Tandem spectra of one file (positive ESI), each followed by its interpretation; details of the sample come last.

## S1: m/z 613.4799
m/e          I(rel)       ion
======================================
95.0852      112          C7H11+
105.0455     106
109.1013     129          C8H13+
135.1207     139
147.1163     196          C11H15+
159.1161     143          C12H15+
161.1305     105
163.1474     113          C12H19+
335.2607     128
613.4825     999          C39H65O5+ (precursor)
Result: Composition C39H65O5+; not identified further. (p = 0.92). RT = 14.5 min

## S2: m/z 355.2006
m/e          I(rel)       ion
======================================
55.0556      108
71.0598      91           C3H7N2+
86.0968      999          C5H12N+
91.0537      721          C7H7+
92.0570      201
112.0746     102          C6H10NO+
127.1468     93
139.1344     98
157.0426     97
355.2051     123          C21H27N2O3+ (precursor)
Result: Composition C21H27N2O3+; not identified further. (p = 0.92). RT = 13.1 min

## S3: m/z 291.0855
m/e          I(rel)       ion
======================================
93.0338      50           C6H5O+ (C9H10O5 lost)
115.0546     52           C9H7+ (C6H8O6 lost)
119.0487     75           C8H7O+ (C7H8O5 lost)
123.0439     780          C7H7O2+ (C8H8O4 lost)
124.0471     51
139.0385     999          C7H7O3+ (C8H8O3 lost)
140.0416     51
147.0437     160          C9H7O2+ (C6H8O4 lost)
165.0545     90           C9H9O3+ (C6H6O3 lost)
207.0658     159          C11H11O4+ (C4H4O2 lost)
Result: C15H14O6, seen as [M+H]+. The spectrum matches epicatechin, Oc1cc(O)c2c(c1)OC(c1ccc(O)c(O)c1)C(O)C2 (MSI level 2). The isomer 3`,4,4`,5,7-Pentahydroxyflavan (Oc1cc(O)c2c(c1)OC(c1ccc(O)c(O)c1)CC2O) fits about as well. RT = 2.4 min

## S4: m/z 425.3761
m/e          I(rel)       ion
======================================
95.0851      827          C7H11+
109.1008     999          C8H13+
119.0839     303
121.1013     771          C9H13+
133.0999     520
147.1159     367          C11H15+
149.1327     309          C11H17+
161.1329     271          C12H17+
189.1661     299
425.3789     572          C30H49O+ (precursor)
Result: Composition C30H49O+; not identified further. (p = 1.00). RT = 17.1 min

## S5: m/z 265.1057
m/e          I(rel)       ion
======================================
81.0327      72           C5H5O+ (C9H12O4 lost)
107.0493     115          C7H7O+ (C7H10O4 lost)
109.0280     49           C6H5O2+ (C8H12O3 lost)
121.0282     69           C7H5O2+ (C7H12O3 lost)
135.0441     104          C8H7O2+ (C6H10O3 lost)
137.0239     225          C7H5O3+ (C7H12O2 lost)
163.0384     267          C9H7O3+ (C5H10O2 lost)
177.0544     999          C10H9O3+ (C4H8O2 lost)
178.0578     121
205.0485     135          C11H9O4+ (C3H8O lost)
Result: Likely formula C14H16O5 ([M+H]+, ion C14H17O5+). (p = 0.97). RT = 3.1 min

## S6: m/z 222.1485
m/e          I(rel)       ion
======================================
53.0398      96
65.0394      80           C5H5+ (C8H15NO2 lost)
86.0782      89
91.0546      999          C7H7+ (C6H13NO2 lost)
92.0581      114
110.0586     78
117.0566     87
129.1042     159
161.0920     98
177.0530     87
Result: Composition C13H20NO2+; not identified further. (p = 0.96). RT = 16.9 min

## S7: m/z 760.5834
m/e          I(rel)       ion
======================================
64.8822      27
86.0971      28
124.9985     57
133.0858     42
184.0730     999          C5H15NO4P+
184.1185     36
185.0744     98
186.0797     31
200.9563     37
760.5840     194          C42H83NO8P+ (precursor)
Result: PC 34:1, C42H82NO8P, [M+H]+; phosphatidylcholine by its class-specific fragments. Only the total of carbons and double bonds is known. RT = 16.7 min

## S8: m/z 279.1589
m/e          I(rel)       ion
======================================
57.0691      223          C4H9+
71.0849      121          C5H11+
91.0556      138
102.0906     112
121.0281     162          C7H5O2+ (C9H18O2 lost)
147.0465     131
149.0234     999          C8H5O3+ (C8H18O lost)
163.1125     158
167.0343     112          C8H7O4+ (C8H16 lost)
263.2408     114
Result: Likely formula C16H22O4 ([M+H]+, ion C16H23O4+). (p = 0.91). RT = 21.3 min.
Chance of each structure for C16H22O4 [M+H]+: Diisobutyl phthalate, CC(C)COC(=O)c1ccccc1C(=O)OCC(C)C: 10%; Dibutyl phthalate, CCCCOC(=O)c1ccccc1C(=O)OCCCC: 5%; Octyl hydrogen phthalate, CCCCCCCCOC(=O)c1ccccc1C(=O)O: 5%; something else: 80%

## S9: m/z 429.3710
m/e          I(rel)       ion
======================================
57.0697      438          C4H9+
71.0844      120
85.1015      155          C6H13+
149.0978     170
151.0748     143          C9H11O2+
163.1107     268          C11H15O+
165.0900     999          C10H13O2+
167.0697     378
219.1367     110          C14H19O2+
429.3716     779          C29H49O2+ (precursor)
Result: Composition C29H49O2+; not identified further. (p = 0.95). RT = 15.6 min

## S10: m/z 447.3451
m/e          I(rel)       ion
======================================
55.0535      249          C4H7+
57.0696      221          C4H9+
69.0693      165          C5H9+
83.0847      156          C6H11+
137.0591     161          C8H9O2+
151.0755     437          C9H11O2+
165.0544     212          C9H9O3+
167.0702     999          C9H11O3+
429.3369     511          C28H45O3+ (H2O lost)
447.3462     518          C28H47O4+ (precursor)
Result: Composition C28H47O4+; not identified further. (p = 0.91). RT = 11.3 min

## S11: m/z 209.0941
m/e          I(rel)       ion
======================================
72.0442      999          C3H6NO+ (C4H11NO2S lost)
77.9993      58
78.9846      399          CH3O2S+ (C6H14N2O lost)
96.9951      393          CH5O3S+ (C6H12N2 lost)
115.0042     68
120.0473     331          C4H10NOS+ (C3H7NO2 lost)
146.0634     105          C6H12NOS+ (CH5NO2 lost)
164.0722     74
173.0737     202          C7H13N2OS+ (2 H2O lost)
192.0679     176          C7H14NO3S+ (NH3 lost)
Result: Likely formula C7H16N2O3S ([M+H]+, ion C7H17N2O3S+). (p = 0.95). RT = 27.7 min

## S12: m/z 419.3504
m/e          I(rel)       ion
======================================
57.0696      180          C4H9+
59.0607      49
71.0876      55
85.1004      134          C6H13+
107.0489     999          C7H7O+
149.0232     155
149.0601     539          C9H9O2+
167.0700     114          C9H11O3+
216.9241     102
226.9518     65
Result: Likely formula C27H46O3 ([M+H]+, ion C27H47O3+). (p = 0.96). RT = 19.9 min.
Chance of each structure for C27H46O3 [M+H]+: octadecyl 3-(4-hydroxyphenyl)propanoate, CCCCCCCCCCCCCCCCCCOC(=O)CCc1ccc(O)cc1: 34%; 3-(4-octadecoxyphenyl)propanoic acid, CCCCCCCCCCCCCCCCCCOc1ccc(CCC(=O)O)cc1: 4%; something else: 62%

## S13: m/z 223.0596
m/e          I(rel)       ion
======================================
59.0760      110
79.0557      99
90.0449      97
91.0535      177          C7H7+ (C4H4O5 lost)
107.0847     93           C8H11+ (C3O5 lost)
121.0649     167          C8H9O+ (C3H2O4 lost)
137.0226     470          C7H5O3+ (C4H6O2 lost)
163.0387     818          C9H7O3+ (C2H4O2 lost)
164.0397     177
177.0540     999          C10H9O3+ (CH2O2 lost)
Result: Likely formula C11H10O5 ([M+H]+, ion C11H11O5+). (p = 0.92). RT = 3.1 min

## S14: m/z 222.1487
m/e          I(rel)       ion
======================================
81.0430      85
86.0614      121
91.0536      999          C7H7+ (C6H13NO2 lost)
92.0567      96
107.0834     96
129.1024     94
130.0880     94
130.1035     106
134.9950     108
165.0567     115
Result: Composition C13H20NO2+; not identified further. (p = 0.95). RT = 16.0 min

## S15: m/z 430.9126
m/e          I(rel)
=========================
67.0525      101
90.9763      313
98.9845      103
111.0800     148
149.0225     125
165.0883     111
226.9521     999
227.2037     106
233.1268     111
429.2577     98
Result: No annotation. RT = 26.1 min

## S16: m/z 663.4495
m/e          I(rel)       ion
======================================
57.0696      103
383.1411     264          C22H24O4P+
439.2025     731          C26H32O4P+
440.2062     208
495.2649     999          C30H40O4P+ (C12H24 lost)
496.2678     309
551.3273     136          C34H48O4P+ (C8H16 lost)
607.3911     209          C38H56O4P+ (C4H8 lost)
608.3920     86
663.4534     540          C42H64O4P+ (precursor)
Result: [M+H]+, C42H63O4P, c1(OP(=O)(Oc2ccc(C(C)(C)C)cc2C(C)(C)C)Oc2ccc(C(C)(C)C)cc2C(C)(C)C)ccc(C(C)(C)C)cc1C(C)(C)C, Tris(2,4-di-tert-butylphenyl)phosphate [level 2]. RT = 17.7 min

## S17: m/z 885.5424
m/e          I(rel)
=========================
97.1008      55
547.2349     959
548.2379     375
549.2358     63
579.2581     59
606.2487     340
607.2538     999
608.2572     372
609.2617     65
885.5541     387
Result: Unknown. RT = 18.0 min

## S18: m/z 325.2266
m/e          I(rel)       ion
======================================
56.0508      142
69.0469      128
80.9741      130
85.0691      142
86.0955      961          C5H12N+
90.9701      128
91.0539      999          C7H7+
98.9835      582
233.1682     178
251.0468     163
Result: Composition C21H29N2O+; not identified further. Class: Carboxylic acids and derivatives. (p = 1.00). RT = 15.9 min

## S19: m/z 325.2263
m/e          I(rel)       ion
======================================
84.0807      54           C5H10N+
86.0967      482          C5H12N+
91.0539      999          C7H7+
91.0820      55
92.0578      88
98.9854      47
174.9933     36
233.1651     209          C14H21N2O+ (C7H8 lost)
234.1707     74
325.2282     168          C21H29N2O+ (precursor)
Result: Formula C21H29N2O, ion [M]+. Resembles Denatonium (C(C)[N+](CC)(CC(=O)Nc1c(C)cccc1C)Cc1ccccc1) but not peak for peak; possibly an isomer. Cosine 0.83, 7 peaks. RT = 27.5 min

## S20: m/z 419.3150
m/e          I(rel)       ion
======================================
57.0702      303          C4H9+
71.0854      643          C5H11+
85.0705      39
85.1011      164          C6H13+
107.0494     109          C7H7O+
127.1480     103          C9H19+
128.1515     43
135.0033     36
149.0228     999          C8H5O3+
150.0253     87
Result: Best formula C26H42O4 as [M+H]+; not identified further. RT = 15.1 min

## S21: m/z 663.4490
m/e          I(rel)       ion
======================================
57.0719      145
383.1421     216
439.2034     830          C26H32O4P+
440.2080     294
495.2645     999          C30H40O4P+ (C12H24 lost)
496.2729     567          C30H41O4P+•
497.2719     133
551.3253     162          C34H48O4P+ (C8H16 lost)
607.3915     281          C38H56O4P+ (C4H8 lost)
663.4547     505          C42H64O4P+ (precursor)
Result: Formula C42H63O4P, ion [M+H]+. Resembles Tris(2,4-di-tert-butylphenyl)phosphate (CC(C)(C)c1ccc(OP(=O)(Oc2ccc(C(C)(C)C)cc2C(C)(C)C)Oc2ccc(C(C)(C)C)cc2C(C)(C)C)c(C(C)(C)C)c1) but not peak for peak; possibly an isomer. RT = 18.6 min

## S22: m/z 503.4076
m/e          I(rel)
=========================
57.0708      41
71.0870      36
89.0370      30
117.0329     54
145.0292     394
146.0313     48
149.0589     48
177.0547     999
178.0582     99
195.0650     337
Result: Unassigned. RT = 17.6 min

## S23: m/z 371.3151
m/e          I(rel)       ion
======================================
59.0611      110
69.0721      105
71.0854      135          C5H11+
91.0524      184
95.0854      112          C7H11+
99.0417      115
101.0596     138          C5H9O2+
129.0543     999          C6H9O3+
147.0638     219
148.0653     127
Result: Composition C22H43O4+; not identified further. (p = 0.99). RT = 26.1 min

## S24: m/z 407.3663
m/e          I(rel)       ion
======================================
95.0858      363          C7H11+
107.0861     360          C8H11+
109.1002     462          C8H13+
121.1021     345
135.1176     241
147.1175     355          C11H15+
149.1320     196          C11H17+
189.1624     352
203.1786     314          C15H23+
407.3681     999          C30H47+ (precursor)
Result: Composition C30H47+; not identified further. (p = 0.97). RT = 16.7 min

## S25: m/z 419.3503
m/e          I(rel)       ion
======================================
57.0699      77           C4H9+
71.0856      114          C5H11+
85.1006      57           C6H13+
107.0489     999          C7H7O+
108.0531     70
121.0652     44           C8H9O+
149.0595     261          C9H9O2+
150.0636     23
167.0713     21
Result: Composition C27H47O3+; not identified further. (p = 1.00). RT = 18.6 min

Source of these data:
Organism or sample type: Nepenthes x ventrata
Instrument: Bruker Daltonics maXis series
Preparation in this study: Tissue powder extracted with MeOH:ammonium acetate buffer (polar) or MTBE:MeOH:water (lipid); UPLC-ESI-qTOF (Bruker maXis), positive mode, data-dependent MS/MS; polar extracts injected concentrated and 1:10 diluted.
Extract: non-polar (MTBE)
Method: diluted 1:10 injection, positive mode
Time: 72 h
Material: leaf blade
Treatment: fed Drosophila melanogaster
Data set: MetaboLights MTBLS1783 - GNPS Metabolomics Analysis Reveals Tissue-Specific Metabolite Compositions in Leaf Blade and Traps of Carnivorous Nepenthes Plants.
